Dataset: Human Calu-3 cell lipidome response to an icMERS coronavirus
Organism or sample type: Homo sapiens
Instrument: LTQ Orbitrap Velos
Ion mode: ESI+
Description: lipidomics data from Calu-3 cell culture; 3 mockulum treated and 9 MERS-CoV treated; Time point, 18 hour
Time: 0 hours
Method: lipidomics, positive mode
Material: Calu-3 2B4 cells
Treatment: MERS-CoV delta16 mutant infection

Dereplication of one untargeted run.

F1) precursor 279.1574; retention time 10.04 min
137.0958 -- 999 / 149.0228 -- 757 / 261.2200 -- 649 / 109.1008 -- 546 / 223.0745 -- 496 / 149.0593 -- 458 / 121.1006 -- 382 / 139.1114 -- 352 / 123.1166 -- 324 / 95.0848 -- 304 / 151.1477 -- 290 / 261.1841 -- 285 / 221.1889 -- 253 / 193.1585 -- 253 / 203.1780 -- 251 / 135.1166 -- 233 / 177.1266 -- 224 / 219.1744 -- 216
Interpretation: C16H23O4+; most likely C16H22O4 as [M+H]+. No structure assigned. Class: Benzene and substituted derivatives. (p = 0.92).
Fragment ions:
  95.0848: C7H11+
  109.1008: C8H13+
  121.1006: C9H13+
  123.1166: C9H15+
  135.1166: C10H15+
  137.0958: C9H13O+
  139.1114: C9H15O+
  149.0228: C8H5O3+
  149.0593: C9H9O2+
  151.1477: C11H19+
  177.1266: C12H17O+
  193.1585: C13H21O+ (C3H2O3 lost)
Ranked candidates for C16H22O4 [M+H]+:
  Dibutyl phthalate, CCCCOC(=O)c1ccccc1C(=O)OCCCC: 0.19
  Diisobutyl phthalate, CC(C)COC(=O)c1ccccc1C(=O)OCC(C)C: 0.12
  not listed: 0.69

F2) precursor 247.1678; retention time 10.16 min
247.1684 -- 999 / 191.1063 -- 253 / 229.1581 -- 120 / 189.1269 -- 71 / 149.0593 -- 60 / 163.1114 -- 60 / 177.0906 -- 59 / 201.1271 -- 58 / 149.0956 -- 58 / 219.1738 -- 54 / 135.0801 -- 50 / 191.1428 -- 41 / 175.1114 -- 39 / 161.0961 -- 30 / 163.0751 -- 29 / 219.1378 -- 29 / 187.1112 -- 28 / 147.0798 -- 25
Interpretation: Ion formula C16H23O2+; adduct and structure open. (p = 0.99).
Fragment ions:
  135.0801: C9H11O+
  147.0798: C10H11O+
  149.0593: C9H9O2+ (C7H14 lost)
  149.0956: C10H13O+ (C6H10O lost)
  161.0961: C11H13O+ (C5H10O lost)
  163.0751: C10H11O2+ (C6H12 lost)
  163.1114: C11H15O+ (C5H8O lost)
  175.1114: C12H15O+ (C4H8O lost)
  177.0906: C11H13O2+ (C5H10 lost)
  187.1112: C13H15O+ (C3H8O lost)
  189.1269: C13H17O+ (C3H6O lost)
  191.1063: C12H15O2+ (C4H8 lost)
  191.1428: C13H19O+ (C3H4O lost)
  201.1271: C14H17O+ (C2H6O lost)
  219.1378: C14H19O2+ (C2H4 lost)
  219.1738: C15H23O+ (CO lost)
  229.1581: C16H21O+ (H2O lost)
  247.1684: C16H23O2+ precursor

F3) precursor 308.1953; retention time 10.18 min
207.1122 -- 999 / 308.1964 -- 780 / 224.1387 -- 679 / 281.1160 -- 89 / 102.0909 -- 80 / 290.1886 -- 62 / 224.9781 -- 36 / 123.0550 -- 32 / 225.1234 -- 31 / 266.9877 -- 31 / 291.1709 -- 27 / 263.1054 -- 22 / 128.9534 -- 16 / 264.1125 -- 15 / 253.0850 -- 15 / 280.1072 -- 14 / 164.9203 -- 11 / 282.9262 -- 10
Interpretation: C16H26N3O3+; most likely C16H25N3O3 as [M+H]+. No structure assigned. (p = 0.97).
Fragment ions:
  102.0909: C5H12NO+
  207.1122: C11H15N2O2+
  224.1387: C11H18N3O2+ (C5H8O lost)
  308.1964: C16H26N3O3+ precursor

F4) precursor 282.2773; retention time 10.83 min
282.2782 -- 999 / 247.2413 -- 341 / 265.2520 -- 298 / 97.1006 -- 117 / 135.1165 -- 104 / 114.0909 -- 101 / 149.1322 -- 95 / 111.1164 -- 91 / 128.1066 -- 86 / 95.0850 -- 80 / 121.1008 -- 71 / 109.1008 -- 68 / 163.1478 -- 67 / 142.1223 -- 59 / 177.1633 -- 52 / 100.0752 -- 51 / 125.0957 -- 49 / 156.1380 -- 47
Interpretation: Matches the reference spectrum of FA 18:1 amide: C18H35NO, ion [M+H]+. The chain is known only by its carbons and double bonds. Class: fatty acid amide.
Fragment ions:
  95.0850: C7H11+
  97.1006: C7H13+
  100.0752: C5H10NO+
  109.1008: C8H13+
  111.1164: C8H15+
  114.0909: C6H12NO+
  121.1008: C9H13+
  125.0957: C8H13O+
  128.1066: C7H14NO+
  135.1165: C10H15+
  142.1223: C8H16NO+
  149.1322: C11H17+
  156.1380: C9H18NO+
  247.2413: C18H31+ (H2O + NH3 lost)
  265.2520: C18H33O+ (NH3 lost)
  282.2782: C18H36NO+ precursor

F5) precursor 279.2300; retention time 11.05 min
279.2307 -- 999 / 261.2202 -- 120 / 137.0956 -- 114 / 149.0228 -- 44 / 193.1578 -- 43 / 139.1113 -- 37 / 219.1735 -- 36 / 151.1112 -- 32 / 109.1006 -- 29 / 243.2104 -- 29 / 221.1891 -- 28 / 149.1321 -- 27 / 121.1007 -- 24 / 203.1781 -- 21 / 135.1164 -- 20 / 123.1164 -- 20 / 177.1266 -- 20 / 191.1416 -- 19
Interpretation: Ion formula C18H31O2+; adduct and structure open. (p = 1.00).
Fragment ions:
  109.1006: C8H13+
  121.1007: C9H13+
  123.1164: C9H15+
  135.1164: C10H15+
  137.0956: C9H13O+
  139.1113: C9H15O+
  149.1321: C11H17+
  151.1112: C10H15O+
  177.1266: C12H17O+
  191.1416: C13H19O+ (C5H12O lost)
  193.1578: C13H21O+ (C5H10O lost)
  203.1781: C15H23+ (C3H8O2 lost)
  219.1735: C15H23O+ (C3H8O lost)
  221.1891: C15H25O+ (C3H6O lost)
  243.2104: C18H27+ (2 H2O lost)
  261.2202: C18H29O+ (H2O lost)
  279.2307: C18H31O2+ precursor

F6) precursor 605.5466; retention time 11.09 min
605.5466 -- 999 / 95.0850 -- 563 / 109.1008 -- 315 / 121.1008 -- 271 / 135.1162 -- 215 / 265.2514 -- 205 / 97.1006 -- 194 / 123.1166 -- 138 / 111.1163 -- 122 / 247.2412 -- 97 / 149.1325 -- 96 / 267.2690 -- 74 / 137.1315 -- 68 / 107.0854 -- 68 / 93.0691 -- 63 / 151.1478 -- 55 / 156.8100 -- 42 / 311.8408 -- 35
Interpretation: C39H73O4+; most likely C39H74O5 as [M+H-H2O]+. No structure assigned. Class: Glycerolipids. (p = 0.93).
Fragment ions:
  93.0691: C7H9+
  95.0850: C7H11+
  97.1006: C7H13+
  107.0854: C8H11+
  109.1008: C8H13+
  111.1163: C8H15+
  121.1008: C9H13+
  123.1166: C9H15+
  135.1162: C10H15+
  137.1315: C10H17+
  149.1325: C11H17+
  151.1478: C11H19+
  247.2412: C18H31+
  265.2514: C18H33O+
  605.5466: C39H73O4+ precursor

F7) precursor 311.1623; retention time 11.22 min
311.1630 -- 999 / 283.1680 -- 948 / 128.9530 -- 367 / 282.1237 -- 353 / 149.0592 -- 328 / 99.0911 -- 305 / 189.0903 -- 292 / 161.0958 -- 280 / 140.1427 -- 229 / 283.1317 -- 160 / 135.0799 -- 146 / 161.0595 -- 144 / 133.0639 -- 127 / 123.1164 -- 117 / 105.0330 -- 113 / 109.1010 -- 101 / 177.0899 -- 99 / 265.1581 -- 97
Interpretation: C20H23O3+; most likely C20H22O3 as [M+H]+. No structure assigned. (p = 0.94).
Fragment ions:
  105.0330: C7H5O+
  109.1010: C8H13+
  123.1164: C9H15+
  133.0639: C9H9O+
  135.0799: C9H11O+
  149.0592: C9H9O2+
  161.0595: C10H9O2+
  161.0958: C11H13O+
  177.0899: C11H13O2+
  189.0903: C12H13O2+
  265.1581: C19H21O+ (CH2O2 lost)
  282.1237: C18H18O3+•
  283.1317: C18H19O3+ (C2H4 lost)
  283.1680: C19H23O2+ (CO lost)
  311.1630: C20H23O3+ precursor

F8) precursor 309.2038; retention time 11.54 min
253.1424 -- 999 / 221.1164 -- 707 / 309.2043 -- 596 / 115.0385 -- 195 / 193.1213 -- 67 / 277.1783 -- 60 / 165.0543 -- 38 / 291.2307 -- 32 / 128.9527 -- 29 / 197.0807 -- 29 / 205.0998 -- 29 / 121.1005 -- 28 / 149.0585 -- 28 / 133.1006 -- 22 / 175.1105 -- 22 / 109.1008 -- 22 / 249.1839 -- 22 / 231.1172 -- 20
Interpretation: C18H29O4+; most likely C18H28O4 as [M+H]+. No structure assigned. (p = 0.94).
Fragment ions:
  115.0385: C5H7O3+
  193.1213: C12H17O2+
  221.1164: C13H17O3+ (C5H12O lost)
  253.1424: C14H21O4+ (C4H8 lost)
  277.1783: C17H25O3+ (CH4O lost)
  309.2043: C18H29O4+ precursor

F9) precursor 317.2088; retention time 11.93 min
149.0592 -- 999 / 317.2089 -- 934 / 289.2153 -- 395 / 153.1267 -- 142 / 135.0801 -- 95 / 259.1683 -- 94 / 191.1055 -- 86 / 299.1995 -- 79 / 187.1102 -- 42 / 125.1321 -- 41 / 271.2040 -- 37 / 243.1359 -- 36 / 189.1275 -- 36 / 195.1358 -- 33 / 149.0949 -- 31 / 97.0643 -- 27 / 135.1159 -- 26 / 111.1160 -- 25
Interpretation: Ion formula C20H29O3+; adduct and structure open. (p = 0.99).
Fragment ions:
  125.1321: C9H17+
  135.0801: C9H11O+
  149.0592: C9H9O2+
  153.1267: C10H17O+
  187.1102: C13H15O+
  191.1055: C12H15O2+
  259.1683: C17H23O2+ (C3H6O lost)
  289.2153: C19H29O2+ (CO lost)
  299.1995: C20H27O2+ (H2O lost)
  317.2089: C20H29O3+ precursor

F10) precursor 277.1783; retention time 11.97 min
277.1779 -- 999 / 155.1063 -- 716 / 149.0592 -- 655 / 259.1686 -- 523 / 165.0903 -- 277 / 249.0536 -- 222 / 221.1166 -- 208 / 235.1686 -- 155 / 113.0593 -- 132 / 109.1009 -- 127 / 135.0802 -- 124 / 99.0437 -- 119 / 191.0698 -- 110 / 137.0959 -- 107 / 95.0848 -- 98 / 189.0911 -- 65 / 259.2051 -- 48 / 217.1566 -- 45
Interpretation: Ion formula C17H25O3+; adduct and structure open. (p = 0.98).
Fragment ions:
  95.0848: C7H11+
  99.0437: C5H7O2+
  109.1009: C8H13+
  113.0593: C6H9O2+
  135.0802: C9H11O+
  137.0959: C9H13O+
  149.0592: C9H9O2+
  155.1063: C9H15O2+
  165.0903: C10H13O2+
  189.0911: C12H13O2+ (C5H12O lost)
  191.0698: C11H11O3+ (C6H14 lost)
  221.1166: C13H17O3+ (C4H8 lost)
  235.1686: C15H23O2+ (C2H2O lost)
  259.1686: C17H23O2+ (H2O lost)
  277.1779: C17H25O3+ precursor

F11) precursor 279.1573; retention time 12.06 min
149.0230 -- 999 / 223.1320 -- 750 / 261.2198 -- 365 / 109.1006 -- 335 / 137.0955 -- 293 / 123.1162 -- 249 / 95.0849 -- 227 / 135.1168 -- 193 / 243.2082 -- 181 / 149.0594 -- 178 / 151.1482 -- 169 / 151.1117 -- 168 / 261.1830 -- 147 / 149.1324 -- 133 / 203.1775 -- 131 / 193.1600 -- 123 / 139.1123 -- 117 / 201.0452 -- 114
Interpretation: C16H23O4+; most likely C16H22O4 as [M+H]+. No structure assigned. Class: Benzene and substituted derivatives. (p = 0.93).
Fragment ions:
  95.0849: C7H11+
  109.1006: C8H13+
  123.1162: C9H15+
  135.1168: C10H15+
  137.0955: C9H13O+
  149.0230: C8H5O3+
  149.0594: C9H9O2+
  149.1324: C11H17+
  151.1117: C10H15O+
  151.1482: C11H19+
  223.1320: C13H19O3+ (C3H4O lost)
Ranked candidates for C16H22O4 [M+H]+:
  Dibutyl phthalate, CCCCOC(=O)c1ccccc1C(=O)OCCCC: 0.19
  Diisobutyl phthalate, CC(C)COC(=O)c1ccccc1C(=O)OCC(C)C: 0.12
  not listed: 0.69

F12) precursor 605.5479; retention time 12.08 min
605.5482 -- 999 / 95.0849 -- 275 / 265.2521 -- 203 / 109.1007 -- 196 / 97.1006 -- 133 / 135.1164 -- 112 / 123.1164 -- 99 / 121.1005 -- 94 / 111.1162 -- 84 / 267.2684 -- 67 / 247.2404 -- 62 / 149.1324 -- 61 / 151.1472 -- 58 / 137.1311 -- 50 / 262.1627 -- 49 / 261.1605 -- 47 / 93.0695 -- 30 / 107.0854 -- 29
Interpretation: C39H73O4+; most likely C39H74O5 as [M+H-H2O]+. No structure assigned. Class: Glycerolipids. (p = 0.92).
Fragment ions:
  93.0695: C7H9+
  95.0849: C7H11+
  97.1006: C7H13+
  107.0854: C8H11+
  109.1007: C8H13+
  111.1162: C8H15+
  121.1005: C9H13+
  123.1164: C9H15+
  135.1164: C10H15+
  137.1311: C10H17+
  149.1324: C11H17+
  151.1472: C11H19+
  247.2404: C18H31+
  265.2521: C18H33O+
  267.2684: C18H35O+
  605.5482: C39H73O4+ precursor

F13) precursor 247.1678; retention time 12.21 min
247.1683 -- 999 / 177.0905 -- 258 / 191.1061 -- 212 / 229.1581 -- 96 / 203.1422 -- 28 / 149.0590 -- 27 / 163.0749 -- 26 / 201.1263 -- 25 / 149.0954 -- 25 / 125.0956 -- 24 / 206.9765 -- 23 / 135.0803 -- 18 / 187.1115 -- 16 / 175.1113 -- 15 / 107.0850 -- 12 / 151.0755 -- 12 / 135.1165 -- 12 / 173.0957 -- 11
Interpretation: Ion formula C16H23O2+; adduct and structure open. (p = 1.00).
Fragment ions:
  107.0850: C8H11+
  125.0956: C8H13O+
  135.0803: C9H11O+
  135.1165: C10H15+
  149.0590: C9H9O2+ (C7H14 lost)
  149.0954: C10H13O+ (C6H10O lost)
  151.0755: C9H11O2+ (C7H12 lost)
  163.0749: C10H11O2+ (C6H12 lost)
  173.0957: C12H13O+ (C4H10O lost)
  175.1113: C12H15O+ (C4H8O lost)
  177.0905: C11H13O2+ (C5H10 lost)
  187.1115: C13H15O+ (C3H8O lost)
  191.1061: C12H15O2+ (C4H8 lost)
  201.1263: C14H17O+ (C2H6O lost)
  203.1422: C14H19O+ (C2H4O lost)
  229.1581: C16H21O+ (H2O lost)
  247.1683: C16H23O2+ precursor

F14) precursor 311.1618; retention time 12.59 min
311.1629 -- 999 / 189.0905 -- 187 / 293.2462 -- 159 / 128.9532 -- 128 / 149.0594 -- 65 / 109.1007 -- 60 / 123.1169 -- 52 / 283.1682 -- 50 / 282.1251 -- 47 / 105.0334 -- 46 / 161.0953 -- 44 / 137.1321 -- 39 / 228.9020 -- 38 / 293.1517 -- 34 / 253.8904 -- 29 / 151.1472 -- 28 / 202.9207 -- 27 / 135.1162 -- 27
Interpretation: Ion formula C20H23O3+; adduct and structure open. (p = 0.90).
Fragment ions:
  105.0334: C7H5O+
  109.1007: C8H13+
  123.1169: C9H15+
  135.1162: C10H15+
  137.1321: C10H17+
  149.0594: C9H9O2+
  161.0953: C11H13O+
  189.0905: C12H13O2+
  282.1251: C18H18O3+•
  283.1682: C19H23O2+ (CO lost)
  293.1517: C20H21O2+ (H2O lost)
  311.1629: C20H23O3+ precursor

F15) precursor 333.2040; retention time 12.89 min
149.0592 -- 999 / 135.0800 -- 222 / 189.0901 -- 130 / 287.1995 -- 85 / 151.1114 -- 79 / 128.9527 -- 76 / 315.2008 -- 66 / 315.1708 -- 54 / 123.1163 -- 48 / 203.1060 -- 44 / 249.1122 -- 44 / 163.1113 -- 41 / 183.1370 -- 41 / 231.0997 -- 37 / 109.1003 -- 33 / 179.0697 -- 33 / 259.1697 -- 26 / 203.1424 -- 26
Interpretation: C20H29O4+; most likely C20H28O4 as [M+H]+. No structure assigned. (p = 0.92).
Fragment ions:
  123.1163: C9H15+
  135.0800: C9H11O+
  149.0592: C9H9O2+
  151.1114: C10H15O+
  163.1113: C11H15O+
  183.1370: C11H19O2+
  189.0901: C12H13O2+
  203.1060: C13H15O2+
  249.1122: C14H17O4+ (C6H12 lost)
  287.1995: C19H27O2+ (CH2O2 lost)

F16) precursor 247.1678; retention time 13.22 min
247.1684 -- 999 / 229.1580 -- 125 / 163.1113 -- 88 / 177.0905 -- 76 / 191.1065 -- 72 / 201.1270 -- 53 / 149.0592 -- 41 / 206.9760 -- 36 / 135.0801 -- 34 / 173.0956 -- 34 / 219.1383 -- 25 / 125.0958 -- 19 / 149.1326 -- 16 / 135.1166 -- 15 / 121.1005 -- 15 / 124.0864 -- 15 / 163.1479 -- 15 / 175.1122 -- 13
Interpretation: Ion formula C16H23O2+; adduct and structure open. (p = 1.00).
Fragment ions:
  121.1005: C9H13+
  125.0958: C8H13O+
  135.0801: C9H11O+
  135.1166: C10H15+
  149.0592: C9H9O2+ (C7H14 lost)
  149.1326: C11H17+ (C5H6O2 lost)
  163.1113: C11H15O+ (C5H8O lost)
  163.1479: C12H19+ (C4H4O2 lost)
  173.0956: C12H13O+ (C4H10O lost)
  177.0905: C11H13O2+ (C5H10 lost)
  191.1065: C12H15O2+ (C4H8 lost)
  201.1270: C14H17O+ (C2H6O lost)
  229.1580: C16H21O+ (H2O lost)
  247.1684: C16H23O2+ precursor

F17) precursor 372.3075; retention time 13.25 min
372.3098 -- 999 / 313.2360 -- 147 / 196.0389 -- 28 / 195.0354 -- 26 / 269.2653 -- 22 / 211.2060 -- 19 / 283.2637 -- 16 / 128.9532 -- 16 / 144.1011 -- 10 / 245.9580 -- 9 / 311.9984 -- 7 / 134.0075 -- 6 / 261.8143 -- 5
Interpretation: Ion formula C21H42NO4+; adduct and structure open. (p = 0.96).
Fragment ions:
  144.1011: C7H14NO2+
  313.2360: C18H33O4+ (C3H9N lost)
  372.3098: C21H42NO4+ precursor

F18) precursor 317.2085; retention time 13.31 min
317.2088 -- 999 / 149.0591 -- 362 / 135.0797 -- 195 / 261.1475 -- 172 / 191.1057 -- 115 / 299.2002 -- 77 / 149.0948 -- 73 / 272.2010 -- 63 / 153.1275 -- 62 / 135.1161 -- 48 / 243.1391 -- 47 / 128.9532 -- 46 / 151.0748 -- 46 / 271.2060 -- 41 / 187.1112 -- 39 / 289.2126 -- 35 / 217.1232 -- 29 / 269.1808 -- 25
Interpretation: Ion formula C20H29O3+; adduct and structure open. (p = 1.00).
Fragment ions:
  135.0797: C9H11O+
  135.1161: C10H15+
  149.0591: C9H9O2+
  149.0948: C10H13O+
  151.0748: C9H11O2+
  153.1275: C10H17O+
  187.1112: C13H15O+
  191.1057: C12H15O2+
  261.1475: C16H21O3+ (C4H8 lost)
  271.2060: C19H27O+ (CH2O2 lost)
  299.2002: C20H27O2+ (H2O lost)
  317.2088: C20H29O3+ precursor

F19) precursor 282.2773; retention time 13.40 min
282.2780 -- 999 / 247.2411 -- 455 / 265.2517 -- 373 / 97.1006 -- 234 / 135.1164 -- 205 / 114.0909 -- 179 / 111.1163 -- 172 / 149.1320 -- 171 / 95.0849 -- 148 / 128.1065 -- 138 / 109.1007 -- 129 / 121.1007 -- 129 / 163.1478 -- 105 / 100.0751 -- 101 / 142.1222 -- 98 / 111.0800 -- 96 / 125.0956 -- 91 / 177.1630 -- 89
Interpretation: C18H35NO, seen as [M+H]+: FA 18:1 amide. The chain is known only by its carbons and double bonds. Class: fatty acid amide.
Fragment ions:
  95.0849: C7H11+
  97.1006: C7H13+
  100.0751: C5H10NO+
  109.1007: C8H13+
  111.0800: C7H11O+
  111.1163: C8H15+
  114.0909: C6H12NO+
  121.1007: C9H13+
  125.0956: C8H13O+
  128.1065: C7H14NO+
  135.1164: C10H15+
  142.1222: C8H16NO+
  149.1320: C11H17+
  247.2411: C18H31+ (H2O + NH3 lost)
  265.2517: C18H33O+ (NH3 lost)
  282.2780: C18H36NO+ precursor

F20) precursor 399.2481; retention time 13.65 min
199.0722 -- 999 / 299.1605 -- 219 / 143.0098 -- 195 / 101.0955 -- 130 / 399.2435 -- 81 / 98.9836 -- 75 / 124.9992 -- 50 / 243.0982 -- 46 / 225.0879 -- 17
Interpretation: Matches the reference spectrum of Tri(butoxyethyl)phosphate. Formula C18H39O7P, ion [M+H]+, structure CCCCOCCOP(=O)(OCCOCCCC)OCCOCCCC.
Fragment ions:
  98.9836: H4O4P+
  101.0955: C6H13O+ (piece *CCOCCCC)
  124.9992: C2H6O4P+
  143.0098: C2H8O5P+
  199.0722: C6H16O5P+
  225.0879: C8H18O5P+
  243.0982: C8H20O6P+
  299.1605: C12H28O6P+ (piece *OP(=O)(OCCOCCCC)OCCOCCCC)

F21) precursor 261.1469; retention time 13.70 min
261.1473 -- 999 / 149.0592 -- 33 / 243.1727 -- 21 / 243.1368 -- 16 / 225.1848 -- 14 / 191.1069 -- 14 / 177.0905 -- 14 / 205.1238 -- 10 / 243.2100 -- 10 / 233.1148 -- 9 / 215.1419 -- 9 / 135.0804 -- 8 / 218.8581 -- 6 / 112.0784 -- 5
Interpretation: Ion formula C16H21O3+; adduct and structure open. (p = 0.99).
Fragment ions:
  135.0804: C9H11O+
  149.0592: C9H9O2+
  177.0905: C11H13O2+ (C5H8O lost)
  191.1069: C12H15O2+ (C4H6O lost)
  215.1419: C15H19O+ (CH2O2 lost)
  243.1368: C16H19O2+ (H2O lost)
  261.1473: C16H21O3+ precursor

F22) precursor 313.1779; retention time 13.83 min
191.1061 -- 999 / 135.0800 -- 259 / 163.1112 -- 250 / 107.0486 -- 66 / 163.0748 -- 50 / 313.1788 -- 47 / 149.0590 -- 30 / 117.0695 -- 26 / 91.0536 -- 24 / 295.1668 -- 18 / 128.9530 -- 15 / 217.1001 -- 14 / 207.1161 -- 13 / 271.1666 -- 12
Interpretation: Ion formula C20H25O3+; adduct and structure open. (p = 1.00).
Fragment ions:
  107.0486: C7H7O+
  135.0800: C9H11O+
  163.0748: C10H11O2+
  163.1112: C11H15O+
  191.1061: C12H15O2+
  313.1788: C20H25O3+ precursor

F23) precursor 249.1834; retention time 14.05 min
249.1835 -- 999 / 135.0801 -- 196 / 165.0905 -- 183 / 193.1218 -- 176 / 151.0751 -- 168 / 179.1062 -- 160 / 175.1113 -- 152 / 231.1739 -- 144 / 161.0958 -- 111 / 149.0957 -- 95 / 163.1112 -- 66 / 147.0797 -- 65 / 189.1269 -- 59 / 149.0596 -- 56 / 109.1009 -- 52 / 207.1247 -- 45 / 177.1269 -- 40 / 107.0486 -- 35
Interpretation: C16H25O2+; most likely C16H24O2 as [M+H]+. No structure assigned. (p = 0.94).
Fragment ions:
  107.0486: C7H7O+
  109.1009: C8H13+
  135.0801: C9H11O+
  147.0797: C10H11O+
  149.0596: C9H9O2+
  149.0957: C10H13O+
  151.0751: C9H11O2+ (C7H14 lost)
  161.0958: C11H13O+ (C5H12O lost)
  163.1112: C11H15O+ (C5H10O lost)
  165.0905: C10H13O2+ (C6H12 lost)
  175.1113: C12H15O+ (C4H10O lost)
  177.1269: C12H17O+ (C4H8O lost)
  179.1062: C11H15O2+ (C5H10 lost)
  189.1269: C13H17O+ (C3H8O lost)
  193.1218: C12H17O2+ (C4H8 lost)
  231.1739: C16H23O+ (H2O lost)
  249.1835: C16H25O2+ precursor

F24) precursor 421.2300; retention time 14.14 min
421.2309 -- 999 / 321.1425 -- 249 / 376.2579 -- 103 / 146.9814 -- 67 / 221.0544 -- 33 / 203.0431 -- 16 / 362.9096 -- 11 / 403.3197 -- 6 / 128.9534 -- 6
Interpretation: Tri(butoxyethyl)phosphate, C18H39O7P, [M+Na]+, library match (level 2). SMILES CCCCOCCOP(=O)(OCCOCCCC)OCCOCCCC.
Fragment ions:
  146.9814: C2H5NaO4P+
  203.0431: C6H13NaO4P+
  221.0544: C6H15NaO5P+
  321.1425: C12H27NaO6P+
  421.2309: C18H39NaO7P+ precursor

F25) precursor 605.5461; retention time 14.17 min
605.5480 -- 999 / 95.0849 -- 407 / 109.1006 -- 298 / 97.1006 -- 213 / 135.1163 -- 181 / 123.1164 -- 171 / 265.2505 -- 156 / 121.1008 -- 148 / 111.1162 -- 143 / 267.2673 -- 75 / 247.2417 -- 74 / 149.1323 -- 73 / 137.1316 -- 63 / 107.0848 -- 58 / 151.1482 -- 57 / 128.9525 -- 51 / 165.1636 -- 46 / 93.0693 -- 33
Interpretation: C39H73O4+; most likely C39H74O5 as [M+H-H2O]+. No structure assigned. (p = 0.92).
Fragment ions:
  93.0693: C7H9+
  95.0849: C7H11+
  97.1006: C7H13+
  107.0848: C8H11+
  109.1006: C8H13+
  111.1162: C8H15+
  121.1008: C9H13+
  123.1164: C9H15+
  135.1163: C10H15+
  137.1316: C10H17+
  149.1323: C11H17+
  151.1482: C11H19+
  165.1636: C12H21+
  247.2417: C18H31+
  267.2673: C18H35O+
  605.5480: C39H73O4+ precursor

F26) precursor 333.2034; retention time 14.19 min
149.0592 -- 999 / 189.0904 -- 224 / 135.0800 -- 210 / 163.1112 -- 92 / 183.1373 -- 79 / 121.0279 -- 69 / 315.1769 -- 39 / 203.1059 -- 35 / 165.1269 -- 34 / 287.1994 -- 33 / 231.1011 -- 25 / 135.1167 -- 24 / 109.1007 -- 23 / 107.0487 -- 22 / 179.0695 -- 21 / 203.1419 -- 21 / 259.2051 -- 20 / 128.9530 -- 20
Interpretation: Ion formula C20H29O4+; adduct and structure open. (p = 0.99).
Fragment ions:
  121.0279: C7H5O2+
  135.0800: C9H11O+
  149.0592: C9H9O2+
  163.1112: C11H15O+
  183.1373: C11H19O2+
  189.0904: C12H13O2+

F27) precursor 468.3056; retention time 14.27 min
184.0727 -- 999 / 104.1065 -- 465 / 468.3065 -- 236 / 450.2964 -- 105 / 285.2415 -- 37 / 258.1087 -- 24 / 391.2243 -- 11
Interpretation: Fragments are those of a lysophosphatidylcholine. Mass fits LPC 14:0, C22H46NO7P, as [M+H]+.
Fragment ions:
  104.1065: C5H14NO+
  184.0727: C5H15NO4P+
  450.2964: C22H45NO6P+ (H2O lost)
  468.3065: C22H47NO7P+ precursor

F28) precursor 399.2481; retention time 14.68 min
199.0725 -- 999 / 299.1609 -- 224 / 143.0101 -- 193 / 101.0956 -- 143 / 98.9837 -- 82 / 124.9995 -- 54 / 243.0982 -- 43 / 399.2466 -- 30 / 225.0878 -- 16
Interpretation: [M+H]+ of Tri(butoxyethyl)phosphate (C18H39O7P); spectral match. CCCCOCCOP(=O)(OCCOCCCC)OCCOCCCC.
Fragment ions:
  98.9837: H4O4P+
  101.0956: C6H13O+ (piece *CCOCCCC)
  124.9995: C2H6O4P+
  143.0101: C2H8O5P+
  199.0725: C6H16O5P+
  225.0878: C8H18O5P+
  243.0982: C8H20O6P+
  299.1609: C12H28O6P+ (piece *OP(=O)(OCCOCCCC)OCCOCCCC)
  399.2466: C18H40O7P+ precursor

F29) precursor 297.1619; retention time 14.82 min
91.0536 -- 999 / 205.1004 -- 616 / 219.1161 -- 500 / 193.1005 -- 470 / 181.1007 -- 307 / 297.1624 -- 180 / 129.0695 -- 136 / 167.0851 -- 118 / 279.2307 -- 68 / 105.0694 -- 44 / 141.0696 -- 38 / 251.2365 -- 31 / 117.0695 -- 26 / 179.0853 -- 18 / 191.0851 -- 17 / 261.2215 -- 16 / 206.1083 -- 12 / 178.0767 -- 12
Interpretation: Ion formula C23H21+; adduct and structure open. (p = 0.94).
Fragment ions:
  91.0536: C7H7+
  105.0694: C8H9+
  129.0695: C10H9+
  167.0851: C13H11+
  181.1007: C14H13+
  193.1005: C15H13+
  205.1004: C16H13+ (C7H8 lost)
  219.1161: C17H15+ (C6H6 lost)
  297.1624: C23H21+ precursor
